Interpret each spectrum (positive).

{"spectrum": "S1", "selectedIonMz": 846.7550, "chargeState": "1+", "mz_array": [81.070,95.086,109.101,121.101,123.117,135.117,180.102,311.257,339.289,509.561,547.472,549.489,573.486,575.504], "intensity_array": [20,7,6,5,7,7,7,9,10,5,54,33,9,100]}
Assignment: Lipid: TG 50:3 (C53H96O6, [M+NH4]+).
Peaks: 81.070 C6H9+; 95.086 C7H11+; 109.101 C8H13+; 121.101 C9H13+; 123.117 C9H15+; 135.117 C10H15+; 180.102 C10H14NO2+; 311.257 C19H35O3+; 339.289 C21H39O3+; 547.472 C35H63O4+; 549.489 C35H65O4+; 573.486 C37H65O4+; 575.504 C37H67O4+

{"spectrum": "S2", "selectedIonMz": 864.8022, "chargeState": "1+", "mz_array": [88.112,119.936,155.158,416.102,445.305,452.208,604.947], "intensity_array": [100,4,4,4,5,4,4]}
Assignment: The ion is C54H106NO6+.

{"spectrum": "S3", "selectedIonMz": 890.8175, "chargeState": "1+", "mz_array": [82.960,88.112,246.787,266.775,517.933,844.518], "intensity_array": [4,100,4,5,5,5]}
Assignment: The ion is C56H108NO6+.

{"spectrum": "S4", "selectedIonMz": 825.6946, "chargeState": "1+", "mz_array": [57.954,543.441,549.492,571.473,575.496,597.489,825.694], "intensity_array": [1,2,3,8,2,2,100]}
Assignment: Ion formula probably C51H94NaO6+.
Peaks: 571.473 C37H63O4+; 825.694 C51H94NaO6+ (precursor)

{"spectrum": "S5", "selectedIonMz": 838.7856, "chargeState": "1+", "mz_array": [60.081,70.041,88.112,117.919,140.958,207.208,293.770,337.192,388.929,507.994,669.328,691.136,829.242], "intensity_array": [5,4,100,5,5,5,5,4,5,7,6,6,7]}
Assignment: The ion is C52H104NO6+.

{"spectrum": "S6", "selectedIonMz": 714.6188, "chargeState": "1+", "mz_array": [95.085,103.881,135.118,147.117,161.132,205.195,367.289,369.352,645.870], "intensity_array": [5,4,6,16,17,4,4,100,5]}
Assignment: Level 3: CE 22:6 | C49H76O2 | [M+NH4]+.
Peaks: 95.085 C7H11+; 135.118 C10H15+; 147.117 C11H15+; 161.132 C12H17+; 205.195 C15H25+; 369.352 C27H45+

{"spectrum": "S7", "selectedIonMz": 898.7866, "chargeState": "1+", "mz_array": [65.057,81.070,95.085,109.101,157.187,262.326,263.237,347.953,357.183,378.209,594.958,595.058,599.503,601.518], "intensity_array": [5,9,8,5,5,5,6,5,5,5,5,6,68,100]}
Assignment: Level 3: TG 54:5 | C57H100O6 | [M+NH4]+.
Peaks: 81.070 C6H9+; 95.085 C7H11+; 109.101 C8H13+; 263.237 C18H31O+; 599.503 C39H67O4+; 601.518 C39H69O4+

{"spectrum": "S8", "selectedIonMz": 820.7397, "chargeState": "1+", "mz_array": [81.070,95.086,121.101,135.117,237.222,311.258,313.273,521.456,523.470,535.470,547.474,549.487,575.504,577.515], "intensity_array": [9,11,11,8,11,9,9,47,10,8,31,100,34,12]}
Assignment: triacylglycerol; TG 48:2; C51H94O6; [M+NH4]+.
Peaks: 81.070 C6H9+; 95.086 C7H11+; 121.101 C9H13+; 135.117 C10H15+; 237.222 C16H29O+; 311.258 C19H35O3+; 313.273 C19H37O3+; 521.456 C33H61O4+; 523.470 C33H63O4+; 535.470 C34H63O4+; 547.474 C35H63O4+; 549.487 C35H65O4+; 575.504 C37H67O4+

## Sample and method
Sample origin: Homo sapiens
Mass spectrometer: Thermo Q Exactive Orbitrap
Material: prostate cancer cells
Extract: butanol-methanol 1:1
Strain: 22Rv1
Genotype: THEM6 knockout 1 (CRISPR)
Run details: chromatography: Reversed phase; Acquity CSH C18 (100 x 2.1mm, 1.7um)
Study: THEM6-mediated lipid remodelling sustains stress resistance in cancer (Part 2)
